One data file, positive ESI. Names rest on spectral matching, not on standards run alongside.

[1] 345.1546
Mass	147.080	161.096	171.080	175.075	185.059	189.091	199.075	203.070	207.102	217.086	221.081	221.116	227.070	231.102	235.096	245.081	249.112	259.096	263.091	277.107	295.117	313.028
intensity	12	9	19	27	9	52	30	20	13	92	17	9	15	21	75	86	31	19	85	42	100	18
assignment	C10H11O+	C11H13O+	C12H11O+	C11H11O2+	C12H9O2+	C12H13O2+	C13H11O2+	-	C12H15O3+	C13H13O3+	-	-	C14H11O3+	C14H15O3+	C13H15O4+	C14H13O4+	C14H17O4+ (C2H8O4 lost)	C15H15O4+ (CH10O4 lost)	C14H15O5+ (C2H10O3 lost)	C15H17O5+ (CH8O3 lost)	C15H19O6+ (CH6O2 lost)	-
-> Ion C16H25O8+, likely [M+H]+ of C16H24O8; structure open. Likely class: Carboxylic acids and derivatives. Retention time: 5.1 min.

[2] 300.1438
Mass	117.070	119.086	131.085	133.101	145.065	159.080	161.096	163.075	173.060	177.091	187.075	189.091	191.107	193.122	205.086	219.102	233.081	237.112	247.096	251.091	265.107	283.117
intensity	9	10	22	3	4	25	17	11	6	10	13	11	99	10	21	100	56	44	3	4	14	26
assignment	C9H9+	C9H11+	C10H11+	-	C10H9O+	C11H11O+	C11H13O+	C10H11O2+	C11H9O2+	C11H13O2+	C12H11O2+	C12H13O2+	C12H15O2+	C12H17O2+	C12H13O3+ (C2H9NO3 lost)	C13H15O3+ (CH7NO3 lost)	C13H13O4+ (CH9NO2 lost)	C13H17O4+ (CH5NO2 lost)	-	-	C14H17O5+ (H2O + NH3 lost)	C14H19O6+ (NH3 lost)
-> Ion C14H22NO6+, likely [M+NH4]+ of C14H18O6; structure open. Retention time: 5.0 min.

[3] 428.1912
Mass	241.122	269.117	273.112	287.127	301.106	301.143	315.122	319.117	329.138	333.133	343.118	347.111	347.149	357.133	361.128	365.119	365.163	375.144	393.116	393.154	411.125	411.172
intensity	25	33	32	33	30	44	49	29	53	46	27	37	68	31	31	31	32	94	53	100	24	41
assignment	-	C17H17O3+	-	C17H19O4+	C17H17O5+	C18H21O4+	C18H19O5+	C17H19O6+	C19H21O5+ (CH9NO4 lost)	C18H21O6+ (C2H9NO3 lost)	C19H19O6+ (CH11NO3 lost)	C18H19O7+ (C2H11NO2 lost)	C19H23O6+ (CH7NO3 lost)	C20H21O6+ (H9NO3 lost)	C19H21O7+ (CH9NO2 lost)	-	-	C20H23O7+ (2 H2O + NH3 lost)	-	C20H25O8+ (H2O + NH3 lost)	-	-
-> Ion C20H30NO9+, likely [M+NH4]+ of C20H26O9; structure open. Retention time: 4.9 min.

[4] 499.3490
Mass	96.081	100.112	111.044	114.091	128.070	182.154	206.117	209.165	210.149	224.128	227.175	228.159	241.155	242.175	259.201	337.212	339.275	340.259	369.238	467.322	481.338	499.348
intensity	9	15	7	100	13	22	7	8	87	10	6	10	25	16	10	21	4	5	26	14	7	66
assignment	C6H10N+	C6H14N+	C6H7O2+	C6H12NO+	C6H10NO2+	C11H20NO+	C12H16NO2+	C12H21N2O+	C12H20NO2+	C12H18NO3+	C12H23N2O2+	C12H22NO3+	C12H21N2O3+	C13H24NO3+	C13H27N2O3+	C18H29N2O4+	C18H35N4O2+	C18H34N3O3+	C19H33N2O5+	C24H43N4O5+ (CH4O lost)	C25H45N4O5+ (H2O lost)	precursor
-> Ion C25H47N4O6+, likely [M+H]+ of C25H46N4O6; structure open. Likely class: Fatty Acyls. Retention time: 5.2 min.

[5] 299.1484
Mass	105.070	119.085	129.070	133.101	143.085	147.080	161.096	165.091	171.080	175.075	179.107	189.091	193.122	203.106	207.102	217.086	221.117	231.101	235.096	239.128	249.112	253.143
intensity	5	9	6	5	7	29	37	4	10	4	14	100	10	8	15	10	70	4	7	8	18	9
assignment	C8H9+	C9H11+	C10H9+	C10H13+	C11H11+	C10H11O+	C11H13O+	-	C12H11O+	-	C11H15O2+	C12H13O2+	C12H17O2+	C13H15O2+ (C2H8O4 lost)	C12H15O3+ (C3H8O3 lost)	C13H13O3+ (C2H10O3 lost)	C13H17O3+ (C2H6O3 lost)	C14H15O3+ (CH8O3 lost)	C13H15O4+ (C2H8O2 lost)	C13H19O4+ (C2H4O2 lost)	C14H17O4+ (CH6O2 lost)	C14H21O4+ (CH2O2 lost)
-> Ion C15H23O6+, likely [M+H]+ of C15H22O6; structure open. Retention time: 5.2 min.

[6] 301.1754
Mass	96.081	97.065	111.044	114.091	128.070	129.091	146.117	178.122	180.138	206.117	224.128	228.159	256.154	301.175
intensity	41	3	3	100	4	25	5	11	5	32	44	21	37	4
assignment	C6H10N+	-	-	C6H12NO+	C6H10NO2+	C7H13O2+	C7H16NO2+	C11H16NO+	C11H18NO+	C12H16NO2+ (C2H9NO3 lost)	C12H18NO3+ (C2H7NO2 lost)	C12H22NO3+ (C2H3NO2 lost)	C13H22NO4+ (CH3NO lost)	precursor
-> The ion is C14H25N2O5+. Likely class: Fatty Acyls. Retention time: 5.0 min.

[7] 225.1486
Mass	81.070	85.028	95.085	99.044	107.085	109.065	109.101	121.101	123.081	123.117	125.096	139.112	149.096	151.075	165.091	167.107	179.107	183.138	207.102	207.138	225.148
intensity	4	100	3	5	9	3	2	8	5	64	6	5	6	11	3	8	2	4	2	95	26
assignment	C6H9+	C4H5O2+	-	C5H7O2+	C8H11+	-	-	C9H13+	C8H11O+	C9H15+	C8H13O+	C9H15O+ (C4H6O2 lost)	C10H13O+ (C3H8O2 lost)	C9H11O2+ (C4H10O lost)	-	C10H15O2+ (C3H6O lost)	-	-	-	C13H19O2+ (H2O lost)	precursor
-> Ion C13H21O3+, likely [M+H]+ of C13H20O3; structure open. Retention time: 5.2 min.

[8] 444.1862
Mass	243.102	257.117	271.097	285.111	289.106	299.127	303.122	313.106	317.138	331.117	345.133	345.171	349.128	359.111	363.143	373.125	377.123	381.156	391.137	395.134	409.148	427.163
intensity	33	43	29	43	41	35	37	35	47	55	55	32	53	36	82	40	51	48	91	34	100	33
assignment	C15H15O3+	-	-	C17H17O4+	-	C18H19O4+	C17H19O5+	C18H17O5+	C18H21O5+	C18H19O6+	C19H21O6+ (CH9NO4 lost)	-	C18H21O7+ (C2H9NO3 lost)	-	C19H23O7+ (CH7NO3 lost)	-	C19H21O8+ (CH9NO2 lost)	-	-	C19H23O9+ (CH7NO lost)	C20H25O9+ (H2O + NH3 lost)	-
-> Ion C20H30NO10+, likely [M+NH4]+ of C20H26O10; structure open. Retention time: 4.8 min.

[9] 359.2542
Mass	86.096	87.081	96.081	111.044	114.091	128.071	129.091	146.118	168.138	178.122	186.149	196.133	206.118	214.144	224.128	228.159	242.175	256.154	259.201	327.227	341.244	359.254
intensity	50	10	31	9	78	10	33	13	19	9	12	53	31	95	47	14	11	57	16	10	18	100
assignment	C5H12N+	C5H11O+	C6H10N+	C6H7O2+	C6H12NO+	C6H10NO2+	C7H13O2+	C7H16NO2+	C10H18NO+	C11H16NO+	C10H20NO2+	C11H18NO2+	-	C11H20NO3+	-	C12H22NO3+	C13H24NO3+	C13H22NO4+	C13H27N2O3+	C17H31N2O4+ (CH4O lost)	C18H33N2O4+ (H2O lost)	precursor
-> Ion C18H35N2O5+, likely [M+H]+ of C18H34N2O5; structure open. Likely class: Fatty Acyls. Retention time: 5.0 min.

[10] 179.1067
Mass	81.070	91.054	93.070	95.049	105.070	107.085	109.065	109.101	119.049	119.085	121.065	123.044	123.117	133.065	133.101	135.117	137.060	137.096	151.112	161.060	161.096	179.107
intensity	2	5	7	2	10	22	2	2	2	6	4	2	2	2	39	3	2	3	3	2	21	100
assignment	C6H9+ (C5H6O2 lost)	C7H7+ (C4H8O2 lost)	C7H9+ (C4H6O2 lost)	C6H7O+ (C5H8O lost)	C8H9+ (C3H6O2 lost)	C8H11+ (C3H4O2 lost)	C7H9O+ (C4H6O lost)	C8H13+ (C3H2O2 lost)	-	C9H11+ (C2H4O2 lost)	C8H9O+ (C3H6O lost)	C7H7O2+ (C4H8 lost)	C9H15+ (C2O2 lost)	C9H9O+ (C2H6O lost)	C10H13+ (CH2O2 lost)	C10H15+ (CO2 lost)	C8H9O2+ (C3H6 lost)	C9H13O+ (C2H2O lost)	C10H15O+ (CO lost)	-	C11H13O+ (H2O lost)	precursor
-> The ion is C11H15O2+. Retention time: 5.0 min.

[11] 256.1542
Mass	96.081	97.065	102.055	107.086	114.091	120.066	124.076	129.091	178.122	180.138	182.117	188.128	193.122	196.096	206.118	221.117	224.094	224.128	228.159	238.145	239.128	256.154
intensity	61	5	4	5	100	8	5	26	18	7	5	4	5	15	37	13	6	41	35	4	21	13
assignment	C6H10N+	C6H9O+	-	C8H11+	C6H12NO+	C4H10NO3+	C7H10NO+	C7H13O2+	C11H16NO+ (C2H6O3 lost)	C11H18NO+ (C2H4O3 lost)	C10H16NO2+ (C3H6O2 lost)	-	C12H17O2+ (CH5NO2 lost)	C10H14NO3+ (C3H8O lost)	C12H16NO2+ (CH6O2 lost)	C13H17O3+ (H2O + NH3 lost)	-	C12H18NO3+ (CH4O lost)	C12H22NO3+ (CO lost)	-	C13H19O4+ (NH3 lost)	precursor
-> The ion is C13H22NO4+. May be an in-source fragment of scan 6. Retention time: 5.0 min.

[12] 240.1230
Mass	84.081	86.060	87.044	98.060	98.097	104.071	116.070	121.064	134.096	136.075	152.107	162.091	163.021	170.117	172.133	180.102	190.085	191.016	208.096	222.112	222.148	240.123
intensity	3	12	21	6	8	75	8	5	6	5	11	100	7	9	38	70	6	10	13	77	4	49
assignment	-	C4H8NO+	C4H7O2+	C5H8NO+	C6H12N+	C4H10NO2+	C5H10NO2+	C8H9O+	C9H12N+	C8H10NO+	C9H14NO+ (C3H4O3 lost)	C10H12NO+ (C2H6O3 lost)	-	C9H16NO2+ (C3H2O2 lost)	-	C10H14NO2+ (C2H4O2 lost)	-	-	C11H14NO3+ (CH4O lost)	C12H16NO3+ (H2O lost)	-	precursor
-> The ion is C12H18NO4+. Possibly formed in the source. Retention time: 4.9 min.

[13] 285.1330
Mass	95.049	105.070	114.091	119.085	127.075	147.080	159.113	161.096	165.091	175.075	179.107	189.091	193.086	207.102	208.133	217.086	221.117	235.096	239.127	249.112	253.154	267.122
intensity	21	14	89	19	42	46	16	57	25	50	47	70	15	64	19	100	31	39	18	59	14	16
assignment	C6H7O+	C8H9+	-	C9H11+	C7H11O2+	C10H11O+	-	C11H13O+	C10H13O2+	C11H11O2+	C11H15O2+	C12H13O2+ (C2H8O4 lost)	C11H13O3+ (C3H8O3 lost)	C12H15O3+ (C2H6O3 lost)	-	C13H13O3+ (CH8O3 lost)	C13H17O3+ (CH2O2 + H2O lost)	C13H15O4+ (CH6O2 lost)	C13H19O4+ (CH2O2 lost)	C14H17O4+ (2 H2O lost)	-	C14H19O5+ (H2O lost)
-> Ion C14H21O6+, likely [M+H]+ of C14H20O6; structure open. Retention time: 4.9 min.

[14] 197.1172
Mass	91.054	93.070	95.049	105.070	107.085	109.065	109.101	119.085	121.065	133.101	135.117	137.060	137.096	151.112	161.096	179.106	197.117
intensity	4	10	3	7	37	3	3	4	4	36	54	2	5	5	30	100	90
assignment	C7H7+	C7H9+	C6H7O+	C8H9+ (C3H8O3 lost)	C8H11+ (C3H6O3 lost)	C7H9O+ (C4H8O2 lost)	C8H13+ (C3H4O3 lost)	C9H11+ (C2H6O3 lost)	C8H9O+ (C3H8O2 lost)	C10H13+ (CH2O2 + H2O lost)	C10H15+ (CH2O3 lost)	C8H9O2+ (C3H8O lost)	C9H13O+ (C2H4O2 lost)	C10H15O+ (CH2O2 lost)	C11H13O+ (2 H2O lost)	C11H15O2+ (H2O lost)	precursor
-> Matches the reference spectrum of Loliolide. Formula C11H16O3, ion [M+H]+, structure CC1(C)CC(O)CC2(C)OC(=O)C=C12. Compound class: Organoheterocyclic compounds / Benzofurans. Retention time: 4.9 min.

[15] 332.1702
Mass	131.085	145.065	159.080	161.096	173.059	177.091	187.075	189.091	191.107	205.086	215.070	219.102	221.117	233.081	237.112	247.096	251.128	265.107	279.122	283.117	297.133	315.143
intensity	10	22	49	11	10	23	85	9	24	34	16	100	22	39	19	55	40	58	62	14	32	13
assignment	C10H11+	C10H9O+	C11H11O+	C11H13O+	C11H9O2+	C11H13O2+	C12H11O2+	C12H13O2+	C12H15O2+	C12H13O3+	C13H11O3+	C13H15O3+	C13H17O3+	C13H13O4+ (C2H13NO3 lost)	C13H17O4+ (C2H9NO3 lost)	C14H15O4+ (CH11NO3 lost)	C14H19O4+ (CH7NO3 lost)	C14H17O5+ (CH9NO2 lost)	C15H19O5+ (2 H2O + NH3 lost)	C14H19O6+ (CH7NO lost)	C15H21O6+ (H2O + NH3 lost)	C15H23O7+ (NH3 lost)
-> Ion C15H26NO7+, likely [M+NH4]+ of C15H22O7; structure open. Retention time: 5.1 min.

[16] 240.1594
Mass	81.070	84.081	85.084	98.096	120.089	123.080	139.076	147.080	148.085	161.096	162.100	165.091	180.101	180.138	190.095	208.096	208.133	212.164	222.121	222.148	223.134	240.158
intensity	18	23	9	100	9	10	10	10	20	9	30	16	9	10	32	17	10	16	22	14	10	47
assignment	C6H9+	C5H10N+	-	C6H12N+	-	C8H11O+	C8H11O2+	C10H11O+ (C3H11NO2 lost)	-	C11H13O+ (C2H9NO2 lost)	-	C10H13O2+ (C3H9NO lost)	C10H14NO2+ (C3H8O lost)	C11H18NO+ (C2H4O2 lost)	-	-	C12H18NO2+ (CH4O lost)	C12H22NO2+ (CO lost)	-	C13H20NO2+ (H2O lost)	C13H19O3+ (NH3 lost)	precursor
-> The ion is C13H22NO3+. Retention time: 5.2 min.

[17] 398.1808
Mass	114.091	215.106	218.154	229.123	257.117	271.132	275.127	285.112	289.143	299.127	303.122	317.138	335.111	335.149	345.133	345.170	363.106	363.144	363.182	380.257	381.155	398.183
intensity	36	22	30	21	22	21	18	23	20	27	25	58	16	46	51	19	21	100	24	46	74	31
assignment	-	C14H15O2+	C14H20NO+	C15H17O2+	C16H17O3+	C17H19O3+	C16H19O4+	C17H17O4+	C17H21O4+	C18H19O4+ (CH9NO4 lost)	C17H19O5+ (C2H9NO3 lost)	C18H21O5+ (CH7NO3 lost)	C17H19O7+ (C2H9NO lost)	C18H23O6+ (CH5NO2 lost)	C19H21O6+ (2 H2O + NH3 lost)	-	-	C19H23O7+ (H2O + NH3 lost)	-	-	C19H25O8+ (NH3 lost)	precursor
-> The ion is C19H28NO8+. Retention time: 5.0 min.

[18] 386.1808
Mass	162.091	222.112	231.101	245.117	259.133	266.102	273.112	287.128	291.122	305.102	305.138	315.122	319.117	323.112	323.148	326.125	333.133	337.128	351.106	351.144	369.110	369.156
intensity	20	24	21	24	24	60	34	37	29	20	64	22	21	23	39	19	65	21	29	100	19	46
assignment	C10H12NO+	C12H16NO3+	-	C15H17O3+	C16H19O3+	C13H16NO5+	C16H17O4+	C17H19O4+ (CH9NO4 lost)	C16H19O5+ (C2H9NO3 lost)	C16H17O6+ (C2H11NO2 lost)	C17H21O5+ (CH7NO3 lost)	C18H19O5+ (H9NO3 lost)	C17H19O6+ (CH9NO2 lost)	C16H19O7+ (C2H9NO lost)	C17H23O6+ (CH5NO2 lost)	-	C18H21O6+ (2 H2O + NH3 lost)	C17H21O7+ (CH7NO lost)	-	C18H23O7+ (H2O + NH3 lost)	-	-
-> The ion is C18H28NO8+. Retention time: 4.9 min.

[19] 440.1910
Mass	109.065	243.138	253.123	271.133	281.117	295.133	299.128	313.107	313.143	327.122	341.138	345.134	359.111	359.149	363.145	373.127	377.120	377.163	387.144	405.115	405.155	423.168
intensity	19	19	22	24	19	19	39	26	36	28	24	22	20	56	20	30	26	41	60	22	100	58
assignment	C7H9O+	C16H19O2+	-	C17H19O3+	C18H17O3+	C19H19O3+	C18H19O4+	C18H17O5+	C19H21O4+	C19H19O5+	C20H21O5+ (CH9NO4 lost)	C19H21O6+ (C2H9NO3 lost)	C19H19O7+ (C2H11NO2 lost)	C20H23O6+ (CH7NO3 lost)	C19H23O7+ (C2H7NO2 lost)	C20H21O7+ (CH9NO2 lost)	-	-	C21H23O7+ (2 H2O + NH3 lost)	-	C21H25O8+ (H2O + NH3 lost)	-
-> Ion C21H30NO9+, likely [M+NH4]+ of C21H26O9; structure open. Retention time: 5.1 min.

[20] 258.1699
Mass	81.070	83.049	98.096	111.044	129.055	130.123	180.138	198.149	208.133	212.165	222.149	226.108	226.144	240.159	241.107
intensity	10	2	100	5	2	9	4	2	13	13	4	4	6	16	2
assignment	C6H9+	-	C6H12N+	C6H7O2+	-	C7H16NO+	C11H18NO+ (C2H6O3 lost)	-	C12H18NO2+ (CH6O2 lost)	C12H22NO2+ (CH2O2 lost)	C13H20NO2+ (2 H2O lost)	-	C12H20NO3+ (CH4O lost)	C13H22NO3+ (H2O lost)	-
-> Ion C13H24NO4+, likely [M+H]+ of C13H23NO4; structure open. Retention time: 5.1 min.
Possible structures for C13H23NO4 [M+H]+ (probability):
  6-[[(1S,2S)-2-methoxycyclohexyl]amino]-6-oxohexanoic acid, COC1CCCCC1NC(=O)CCCCC(=O)O (39%)
  COC1CC(NC(=O)CCCCC(=O)O)C1(C)C (7%)
  none of these (54%)

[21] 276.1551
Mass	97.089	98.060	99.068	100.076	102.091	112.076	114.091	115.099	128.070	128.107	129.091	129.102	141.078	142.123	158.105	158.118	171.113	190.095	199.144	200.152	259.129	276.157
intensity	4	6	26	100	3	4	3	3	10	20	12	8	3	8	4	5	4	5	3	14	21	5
assignment	-	C5H8NO+	-	C5H10NO+	-	C6H10NO+	-	-	C6H10NO2+	C7H14NO+	C7H13O2+	C6H13N2O+	-	C8H16NO+	-	C8H16NO2+	C8H15N2O2+	-	-	-	C11H19N2O5+ (NH3 lost)	precursor
-> Ion C11H22N3O5+, likely [M+H]+ of C11H21N3O5; structure open. Retention time: 4.9 min.

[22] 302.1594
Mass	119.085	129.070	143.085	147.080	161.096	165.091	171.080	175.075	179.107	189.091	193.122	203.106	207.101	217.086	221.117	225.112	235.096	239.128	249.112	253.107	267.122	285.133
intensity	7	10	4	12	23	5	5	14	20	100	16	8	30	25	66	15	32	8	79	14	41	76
assignment	C9H11+	C10H9+	C11H11+	C10H11O+	C11H13O+	C10H13O2+	C12H11O+	C11H11O2+	C11H15O2+	C12H13O2+	C12H17O2+	C13H15O2+ (CH9NO4 lost)	C12H15O3+ (C2H9NO3 lost)	C13H13O3+ (CH11NO3 lost)	C13H17O3+ (CH7NO3 lost)	C12H17O4+ (C2H7NO2 lost)	C13H15O4+ (CH9NO2 lost)	C13H19O4+ (CH5NO2 lost)	C14H17O4+ (2 H2O + NH3 lost)	C13H17O5+ (CH7NO lost)	C14H19O5+ (H2O + NH3 lost)	C14H21O6+ (NH3 lost)
-> Ion C14H24NO6+, likely [M+NH4]+ of C14H20O6; structure open. Retention time: 5.2 min.

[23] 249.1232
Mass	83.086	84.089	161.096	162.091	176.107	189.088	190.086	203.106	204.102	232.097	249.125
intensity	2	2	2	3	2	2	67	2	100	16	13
assignment	-	-	-	-	-	-	C11H12NO2+ (C2H5NO lost)	-	C12H14NO2+ (CH3NO lost)	C13H14NO3+ (NH3 lost)	precursor
-> Ion C13H17N2O3+, likely [M+H]+ of C13H16N2O3; structure open. Retention time: 5.0 min.
Possible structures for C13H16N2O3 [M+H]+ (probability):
  2-(5-methoxy-1,3-dimethyl-2-oxoindol-3-yl)acetamide, COc1ccc2c(c1)C(C)(CC(N)=O)C(=O)N2C (30%)
  none of these (70%)

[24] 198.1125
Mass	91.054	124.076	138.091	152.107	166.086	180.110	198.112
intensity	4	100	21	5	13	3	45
assignment	C7H7+	C7H10NO+ (C3H6O2 lost)	C8H12NO+ (C2H4O2 lost)	C9H14NO+ (CH2O2 lost)	C9H12NO2+ (CH4O lost)	-	precursor
-> Ion C10H16NO3+, likely [M+H]+ of C10H15NO3; structure open. Retention time: 5.1 min.

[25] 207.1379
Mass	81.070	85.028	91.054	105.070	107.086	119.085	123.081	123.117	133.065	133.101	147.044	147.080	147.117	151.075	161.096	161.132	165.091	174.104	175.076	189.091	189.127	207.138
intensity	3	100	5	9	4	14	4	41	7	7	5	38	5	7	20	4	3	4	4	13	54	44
assignment	-	C4H5O2+	C7H7+	C8H9+	-	C9H11+ (C4H8O2 lost)	-	C9H15+ (C4H4O2 lost)	C9H9O+ (C4H10O lost)	C10H13+ (C3H6O2 lost)	-	C10H11O+ (C3H8O lost)	C11H15+ (C2H4O2 lost)	C9H11O2+ (C4H8 lost)	C11H13O+ (C2H6O lost)	C12H17+ (CH2O2 lost)	-	-	-	-	C13H17O+ (H2O lost)	precursor
-> The ion is C13H19O2+. Retention time: 5.2 min.

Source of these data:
Source given for the study: environmental samples
Instrument: Q Exactive
Method: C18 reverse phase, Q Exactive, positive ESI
Extract: solid phase extraction (PPL), methanol
Material: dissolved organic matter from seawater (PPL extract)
Data set: Lab ETNP 2017 and 2018
MassIVE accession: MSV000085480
